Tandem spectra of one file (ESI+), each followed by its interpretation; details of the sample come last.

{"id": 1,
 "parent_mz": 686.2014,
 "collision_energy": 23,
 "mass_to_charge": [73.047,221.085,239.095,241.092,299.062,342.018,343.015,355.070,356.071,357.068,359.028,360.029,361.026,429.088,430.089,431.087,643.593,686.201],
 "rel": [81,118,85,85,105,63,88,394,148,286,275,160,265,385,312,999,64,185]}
Unknown. RT 610 s.

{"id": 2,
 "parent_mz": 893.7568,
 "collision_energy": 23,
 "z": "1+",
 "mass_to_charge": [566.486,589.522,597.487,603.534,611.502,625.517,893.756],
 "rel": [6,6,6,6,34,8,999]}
Assigned ions: 625.517 C39H70NaO4+, 603.534 C39H71O4+. Likely formula C56H102O6 ([M+Na]+, ion C56H102NaO6+). Likely class: Glycerolipids. Estimated probability 0.92. RT 735 s.

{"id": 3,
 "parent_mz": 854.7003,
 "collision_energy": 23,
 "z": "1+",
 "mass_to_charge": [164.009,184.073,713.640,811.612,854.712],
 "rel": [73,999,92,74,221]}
[M+H]+ of PC O-42:3, C50H96NO7P (rule-based lipid annotation). RT 556 s.

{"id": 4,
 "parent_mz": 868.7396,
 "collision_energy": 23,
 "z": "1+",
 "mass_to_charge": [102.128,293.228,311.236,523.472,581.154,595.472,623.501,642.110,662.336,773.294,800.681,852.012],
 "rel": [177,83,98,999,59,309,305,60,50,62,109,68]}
Assigned ions: 595.472 C39H63O4+, 523.472 C33H63O4+. Ion formula C55H98NO6+; adduct and structure open. Likely class: Glycerolipids. Estimated probability 0.99. RT 686 s.

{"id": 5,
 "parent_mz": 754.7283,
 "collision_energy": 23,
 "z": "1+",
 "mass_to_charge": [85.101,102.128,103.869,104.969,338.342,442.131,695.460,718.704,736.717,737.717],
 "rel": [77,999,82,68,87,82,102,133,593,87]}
Fragment formulas: 736.717 C47H94NO4+, 338.342 C22H44NO+, 102.128 C6H16N+. Likely formula C47H95NO5 ([M+H]+, ion C47H96NO5+). Likely class: Sphingolipids. Estimated probability 0.92. RT 594 s.

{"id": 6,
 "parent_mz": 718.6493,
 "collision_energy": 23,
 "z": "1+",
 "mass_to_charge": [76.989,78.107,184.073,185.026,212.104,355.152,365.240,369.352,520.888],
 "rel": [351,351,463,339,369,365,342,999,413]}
Precursor ion composition C49H84NO2+; no structure assigned. RT 738 s.

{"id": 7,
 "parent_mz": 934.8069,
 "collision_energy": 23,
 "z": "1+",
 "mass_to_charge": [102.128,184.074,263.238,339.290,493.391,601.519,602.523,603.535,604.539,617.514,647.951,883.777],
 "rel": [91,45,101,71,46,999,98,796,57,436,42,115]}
Fragments: 617.514 C39H69O5+, 603.535 C39H71O4+, 601.519 C39H69O4+, 263.238 C18H31O+. Ion formula C57H108NO8+; adduct and structure open. Likely class: Glycerolipids. Estimated probability 0.96. RT 616 s.

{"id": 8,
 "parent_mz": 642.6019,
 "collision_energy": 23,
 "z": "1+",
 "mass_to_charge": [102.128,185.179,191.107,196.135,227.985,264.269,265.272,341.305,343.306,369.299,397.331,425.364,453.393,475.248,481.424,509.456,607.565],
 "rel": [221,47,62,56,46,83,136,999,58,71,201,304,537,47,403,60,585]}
Fragment formulas: 607.565 C39H75O4+, 341.305 C21H41O3+, 264.269 C18H34N+, 191.107 C12H15O2+. Ion formula C39H80NO5+; adduct and structure open. Likely class: Glycerolipids. Estimated probability 0.96. RT 562 s.

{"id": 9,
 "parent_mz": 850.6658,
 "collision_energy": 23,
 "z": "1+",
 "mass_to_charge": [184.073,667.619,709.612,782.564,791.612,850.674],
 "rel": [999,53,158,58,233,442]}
Fragments: 667.619 C49H79+, 184.073 C5H15NO4P+. ether phosphatidylcholine; PC O-42:5; C50H92NO7P; [M+H]+. Sum composition; the individual chains are not resolved. RT 518 s.

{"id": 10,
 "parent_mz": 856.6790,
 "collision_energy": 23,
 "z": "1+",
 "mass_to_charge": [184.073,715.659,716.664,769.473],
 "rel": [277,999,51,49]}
Fragment formulas: 715.659 C47H87O4+, 184.073 C5H15NO4P+. Ion formula C49H95NO8P+; adduct and structure open. Likely class: Glycerophospholipids. Estimated probability 0.99. RT 557 s.

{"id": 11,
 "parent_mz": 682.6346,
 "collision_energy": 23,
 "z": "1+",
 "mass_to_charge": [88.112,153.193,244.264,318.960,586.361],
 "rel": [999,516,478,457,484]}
Assigned ions: 244.264 C15H34NO+, 88.112 C5H14N+. Ion formula C42H84NO5+; adduct and structure open. Estimated probability 0.91. RT 514 s.

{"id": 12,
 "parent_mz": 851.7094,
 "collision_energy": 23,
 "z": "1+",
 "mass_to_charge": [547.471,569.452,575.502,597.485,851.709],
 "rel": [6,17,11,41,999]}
Assigned ions: 597.485 C37H66NaO4+, 569.452 C35H62NaO4+. Likely formula C53H96O6 ([M+Na]+, ion C53H96NaO6+). Likely class: Glycerolipids. Estimated probability 0.98. RT 693 s.

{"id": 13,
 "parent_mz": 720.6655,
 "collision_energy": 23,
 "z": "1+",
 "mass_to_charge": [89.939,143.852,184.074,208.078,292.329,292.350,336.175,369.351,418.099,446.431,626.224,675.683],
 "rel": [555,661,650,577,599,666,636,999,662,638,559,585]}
Formula only (level 4): ion C49H86NO2+; adduct uncertain. RT 757 s.

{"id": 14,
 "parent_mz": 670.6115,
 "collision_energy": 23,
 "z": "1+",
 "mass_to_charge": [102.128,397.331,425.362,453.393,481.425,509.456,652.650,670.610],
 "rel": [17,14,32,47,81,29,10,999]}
[M+Na]+ of Cer 42:2;O2, C42H81NO3. Another ion of the same compound would help confirm this. Estimated probability 0.90. RT 542 s.

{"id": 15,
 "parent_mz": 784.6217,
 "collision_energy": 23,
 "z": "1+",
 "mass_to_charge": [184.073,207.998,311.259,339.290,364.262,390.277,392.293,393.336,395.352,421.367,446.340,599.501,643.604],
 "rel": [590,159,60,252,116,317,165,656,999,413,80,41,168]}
Fragments: 421.367 C27H49O3+, 395.352 C25H47O3+, 393.336 C25H45O3+, 390.277 C20H41NO4P+, 339.290 C21H39O3+, 184.073 C5H15NO4P+. Ion formula C45H87NO7P+; adduct and structure open. Likely class: Glycerophospholipids. Estimated probability 1.00. RT 524 s.

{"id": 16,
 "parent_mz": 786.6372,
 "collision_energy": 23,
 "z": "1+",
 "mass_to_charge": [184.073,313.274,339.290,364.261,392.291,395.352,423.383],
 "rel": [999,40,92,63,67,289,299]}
Main product ions: 423.383 C27H51O3+, 395.352 C25H47O3+, 339.290 C21H39O3+, 184.073 C5H15NO4P+. Ion formula C45H89NO7P+; adduct and structure open. Likely class: Glycerophospholipids. Estimated probability 0.99. RT 545 s.

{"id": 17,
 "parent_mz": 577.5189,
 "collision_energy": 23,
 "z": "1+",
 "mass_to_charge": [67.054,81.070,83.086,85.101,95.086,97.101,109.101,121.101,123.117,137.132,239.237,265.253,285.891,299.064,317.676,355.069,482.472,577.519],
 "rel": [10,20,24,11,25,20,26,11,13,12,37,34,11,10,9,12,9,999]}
Fragment formulas: 265.253 C18H33O+, 239.237 C16H31O+. Likely formula C37H70O5 ([M+H-H2O]+, ion C37H69O4+). Likely class: Glycerolipids. Estimated probability 0.90. RT 762 s.

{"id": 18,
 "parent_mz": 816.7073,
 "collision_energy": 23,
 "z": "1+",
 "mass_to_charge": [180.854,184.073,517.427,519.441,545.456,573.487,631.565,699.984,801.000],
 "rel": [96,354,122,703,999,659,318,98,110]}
Peaks explained: 631.565 C41H75O4+, 573.487 C37H65O4+, 545.456 C35H61O4+, 519.441 C33H59O4+. Level 3: TG 48:4 | C51H90O6 | [M+NH4]+. Sum composition; the individual chains are not resolved. RT 650 s.

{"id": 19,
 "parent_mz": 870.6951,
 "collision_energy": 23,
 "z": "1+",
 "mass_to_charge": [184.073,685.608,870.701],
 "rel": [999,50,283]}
Fragments are those of a phosphatidylcholine. Mass fits PC 42:2, C50H96NO8P, as [M+H]+. Only the total of carbons and double bonds is known. RT 557 s.

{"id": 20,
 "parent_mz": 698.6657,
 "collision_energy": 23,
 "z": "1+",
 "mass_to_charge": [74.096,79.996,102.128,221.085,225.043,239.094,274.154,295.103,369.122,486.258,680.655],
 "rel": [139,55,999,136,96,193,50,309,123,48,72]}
Ion formula C43H88NO5+; adduct and structure open. Estimated probability 0.93. RT 535 s.

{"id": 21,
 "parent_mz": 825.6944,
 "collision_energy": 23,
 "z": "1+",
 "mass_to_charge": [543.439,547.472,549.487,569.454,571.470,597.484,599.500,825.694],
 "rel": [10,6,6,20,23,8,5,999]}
Main product ions: 597.484 C37H66NaO4+, 571.470 C35H64NaO4+, 569.454 C35H62NaO4+. Likely formula C51H94O6 ([M+Na]+, ion C51H94NaO6+). Likely class: Glycerolipids. Estimated probability 0.93. RT 687 s.

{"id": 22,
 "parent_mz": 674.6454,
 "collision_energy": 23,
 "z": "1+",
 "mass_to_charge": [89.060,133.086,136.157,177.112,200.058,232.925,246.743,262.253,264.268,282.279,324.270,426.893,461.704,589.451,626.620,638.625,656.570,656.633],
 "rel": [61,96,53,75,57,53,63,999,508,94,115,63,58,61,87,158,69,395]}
Fragments: 264.268 C18H34N+, 262.253 C18H32N+. Fragments are those of a ceramide. Mass fits Cer 44:3;O2, C44H83NO3, as [M+H]+. RT 543 s.

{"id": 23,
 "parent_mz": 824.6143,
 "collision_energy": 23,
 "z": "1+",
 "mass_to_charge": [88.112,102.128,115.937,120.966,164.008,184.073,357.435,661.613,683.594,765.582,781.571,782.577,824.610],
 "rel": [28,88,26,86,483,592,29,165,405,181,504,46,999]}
Fragment formulas: 781.571 C43H83NaO8P+, 683.594 C43H80NaO4+, 661.613 C43H81O4+, 164.008 C2H8NNaO4P+. Ion formula C45H88NNaO8P+; adduct and structure open. Likely class: Glycerophospholipids. Estimated probability 0.97. RT 530 s.

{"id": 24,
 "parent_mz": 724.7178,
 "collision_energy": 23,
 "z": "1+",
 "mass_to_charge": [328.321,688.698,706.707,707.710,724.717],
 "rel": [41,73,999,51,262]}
Assigned ions: 706.707 C46H92NO3+, 688.698 C46H90NO2+, 328.321 C20H42NO2+. Likely formula C46H93NO4 ([M+H]+, ion C46H94NO4+). Likely class: Sphingolipids. Estimated probability 0.90. RT 596 s.

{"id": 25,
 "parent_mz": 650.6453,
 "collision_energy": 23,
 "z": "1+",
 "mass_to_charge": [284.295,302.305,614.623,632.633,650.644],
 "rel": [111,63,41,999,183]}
Assigned ions: 632.633 C42H82NO2+, 614.623 C42H80NO+, 302.305 C18H40NO2+, 284.295 C18H38NO+. Ion formula C42H84NO3+; adduct and structure open. Likely class: Sphingolipids. Estimated probability 1.00. RT 544 s.

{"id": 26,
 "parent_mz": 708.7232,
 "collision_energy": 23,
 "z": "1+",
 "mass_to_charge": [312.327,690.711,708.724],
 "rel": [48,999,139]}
Main product ions: 690.711 C46H92NO2+, 312.327 C20H42NO+. Likely formula C46H93NO3 ([M+H]+, ion C46H94NO3+). Likely class: Sphingolipids. Estimated probability 0.97. RT 623 s.

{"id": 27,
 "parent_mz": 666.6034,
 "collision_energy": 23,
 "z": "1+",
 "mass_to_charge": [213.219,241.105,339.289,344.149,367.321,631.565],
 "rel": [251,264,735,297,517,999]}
Fragments: 631.565 C41H75O4+, 367.321 C23H43O3+, 339.289 C21H39O3+. Ion formula C41H80NO5+; adduct and structure open. Likely class: Glycerolipids. Estimated probability 1.00. RT 548 s.

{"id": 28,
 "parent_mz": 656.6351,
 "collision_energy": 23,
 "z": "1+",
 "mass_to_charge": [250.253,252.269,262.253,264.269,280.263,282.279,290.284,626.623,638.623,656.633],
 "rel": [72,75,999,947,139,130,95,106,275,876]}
Main product ions: 264.269 C18H34N+, 262.253 C18H32N+. Ion formula C44H82NO2+; adduct and structure open. Estimated probability 0.98. RT 544 s.

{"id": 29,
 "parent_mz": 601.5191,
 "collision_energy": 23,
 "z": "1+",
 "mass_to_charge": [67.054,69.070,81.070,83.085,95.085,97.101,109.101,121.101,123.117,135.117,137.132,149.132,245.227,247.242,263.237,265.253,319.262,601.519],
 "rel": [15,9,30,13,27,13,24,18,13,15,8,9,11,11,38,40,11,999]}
Assigned ions: 265.253 C18H33O+, 263.237 C18H31O+, 95.085 C7H11+, 81.070 C6H9+. Ion formula C39H69O4+; adduct and structure open. Estimated probability 0.96. RT 724 s.

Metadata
Species: Homo sapiens
Instrument: Thermo Orbitrap Exploris 240
Treatment: mock infection
Material: cultured fibroblast cells
Strain: HFF-hTERT fibroblasts
Time: 24 hours post infection
Sample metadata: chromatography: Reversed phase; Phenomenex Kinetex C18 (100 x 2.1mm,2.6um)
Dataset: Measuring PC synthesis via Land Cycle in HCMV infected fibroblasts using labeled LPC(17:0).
